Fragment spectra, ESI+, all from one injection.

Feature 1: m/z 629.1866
551.155 [100%] = C29H27O11+ loss of C2H6O3
389.102 [48%] = C23H17O6+
507.128 [27%] = C27H23O10+
611.175 [22%] = C31H31O13+ loss of H2O
533.143 [18%] = C29H25O10+ loss of C2H8O4
367.082 [16%] = C20H15O7+
407.112 [16%] = C23H19O7+
489.120 [9%]
569.166 [6%] = C29H29O12+ loss of C2H4O2
433.130 [6%]
371.094 [5%]
629.193 [4%] = precursor
365.100 [4%]
343.096 [3%]
507.164 [3%]
185.081 [3%]
515.137 [3%]
505.147 [3%]
Composition C31H33O14+; not identified further. Confidence 0.99. Retention 7.4 min.

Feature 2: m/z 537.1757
537.175 [100%] = precursor
347.091 [98%] = C21H15O5+
365.103 [91%] = C21H17O6+
323.091 [69%] = C19H15O5+
391.118 [49%] = C23H19O6+
111.044 [36%] = C6H7O2+
475.139 [21%] = C27H23O8+ loss of C2H6O2
457.128 [19%] = C27H21O7+ loss of C2H8O3
335.090 [15%] = C20H15O5+
305.082 [15%] = C19H13O4+
135.044 [14%] = C8H7O2+
309.076 [14%] = C18H13O5+
409.126 [14%] = C23H21O7+
433.129 [11%] = C25H21O7+
501.154 [11%] = C29H25O8+ loss of 2 H2O
519.164 [9%] = C29H27O9+ loss of H2O
129.054 [9%] = C6H9O3+
353.102 [8%] = C20H17O6+
Composition C29H29O10+; not identified further. Confidence 1.00. Retention 8.8 min.

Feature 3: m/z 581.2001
581.197 [100%] = precursor
407.113 [47%]
563.187 [45%] = C26H22F3N10O2+ loss of H2O
389.101 [35%]
433.128 [32%]
111.045 [24%]
435.135 [23%]
391.110 [19%]
535.194 [17%] = C25H22F3N10O+ loss of CH2O2
451.139 [16%]
365.102 [13%]
409.118 [13%]
377.098 [11%]
545.174 [11%] = C26H21F2N9O3+•
501.145 [10%] = C24H17F2N9O2+•
519.160 [10%] = C24H18F3N10O+ loss of C2H6O2
390.108 [9%]
367.112 [8%]
Level 4: C26H23F3N10O3 | [M+H]+. Retention 8.5 min.

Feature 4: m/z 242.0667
111.044 [100%] = C6H7O2+
122.023 [91%] = C6H4NO2+
178.050 [91%] = C9H8NO3+ loss of CH2O2 + H2O
110.060 [69%] = C6H8NO+
136.039 [50%] = C7H6NO2+
179.034 [44%] = C9H7O4+ loss of CH5NO2
101.059 [42%] = C5H9O2+
196.060 [37%] = C9H10NO4+ loss of CH2O2
150.055 [18%] = C8H8NO2+ loss of C2H4O4
151.038 [17%]
135.044 [15%] = C8H7O2+
137.023 [14%] = C7H5O3+
124.038 [12%] = C6H6NO2+
201.113 [10%]
129.055 [9%] = C6H9O3+
109.030 [8%]
154.049 [8%] = C7H8NO3+ loss of C3H4O3
134.060 [7%] = C8H8NO+
Likely formula C10H11NO6 ([M+H]+, ion C10H12NO6+). Confidence 0.82. Retention 8.6 min.

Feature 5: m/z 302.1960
211.133 [100%] = C12H19O3+ loss of C3H9NO2
167.107 [81%] = C10H15O2+
169.085 [69%] = C9H13O3+
179.143 [61%] = C12H19O+
267.159 [51%] = C15H23O4+ loss of H2O + NH3
225.149 [44%]
197.153 [42%] = C12H21O2+
207.138 [39%] = C13H19O2+ loss of C2H9NO3
253.144 [35%] = C14H21O4+ loss of CH7NO
151.076 [24%] = C9H11O2+
111.080 [22%] = C7H11O+
141.090 [18%] = C8H13O2+
183.103 [11%]
165.126 [11%]
201.886 [11%]
109.064 [10%] = C7H9O+
139.076 [9%] = C8H11O2+
239.164 [7%] = C14H23O3+ loss of CH5NO2
Likely formula C15H24O5 ([M+NH4]+, ion C15H28NO5+). Confidence 0.98. Retention 8.5 min.

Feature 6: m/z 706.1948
706.196 [100%] = precursor
534.121 [34%]
492.112 [29%]
111.044 [23%] = C6H7O2+
516.112 [22%]
688.188 [17%] = C38H23FN9O4+ loss of H2O
578.148 [14%]
644.158 [14%] = C36H19FN9O3+ loss of C2H6O2
560.136 [12%]
670.172 [12%] = C38H21FN9O3+ loss of 2 H2O
584.142 [6%] = C30H18N9O5+
664.185 [6%] = C36H23FN9O4+ loss of C2H2O
626.149 [5%]
662.169 [5%] = C36H21FN9O4+ loss of C2H4O
602.142 [5%] = C34H18N8O4+•
618.177 [4%]
577.151 [3%]
542.130 [3%]
Formula C38H24FN9O5 ([M+H]+), rings plus double bonds: 31. No structure assigned. Retention 8.9 min.

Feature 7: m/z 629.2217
611.210 [100%] = C32H35O12+ loss of H2O
561.176 [81%] = C31H29O10+ loss of CH8O3
593.204 [56%]
497.145 [41%] = C26H25O10+
519.165 [37%] = C29H27O9+
551.189 [31%] = C30H31O10+ loss of C2H6O3
565.207 [31%] = C31H33O10+ loss of CH2O2 + H2O
533.182 [29%] = C30H29O9+ loss of C2H8O4
629.229 [17%] = precursor
583.220 [16%]
111.045 [14%] = C6H7O2+
553.177 [13%]
575.187 [12%]
373.112 [11%] = C16H21O10+
611.179 [10%]
307.061 [10%] = C18H11O5+
537.175 [9%] = C29H29O10+ loss of C3H8O3
351.087 [9%] = C20H15O6+
Likely formula C32H36O13 ([M+H]+, ion C32H37O13+). Confidence 0.95. Retention 8.3 min.

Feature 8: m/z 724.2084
706.196 [100%] = C30H35F3NO15+ loss of H2O
724.208 [89%] = precursor
561.176 [24%]
563.192 [19%]
579.186 [15%]
492.112 [12%]
111.044 [10%] = C6H7O2+
534.121 [9%] = C22H23F3NO11+
560.136 [9%]
578.143 [7%]
537.178 [7%]
516.114 [5%]
688.184 [5%] = C30H33F3NO14+ loss of 2 H2O
475.139 [4%]
662.168 [4%]
644.169 [3%]
Best formula C30H36F3NO16 as [M+H]+; not identified further. Retention 8.2 min.

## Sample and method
Organism: Streptomyces sp. MBT84
Acquired on: Shimadzu 9030 QTOF mass spectrometer
Sample metadata: material: agar culture extract; medium: minimal medium agar with 1% glycerol, 0.5% mannitol, 25 mM TES; time: 5 days; dose: 100 µM; treatment: catechol
Study: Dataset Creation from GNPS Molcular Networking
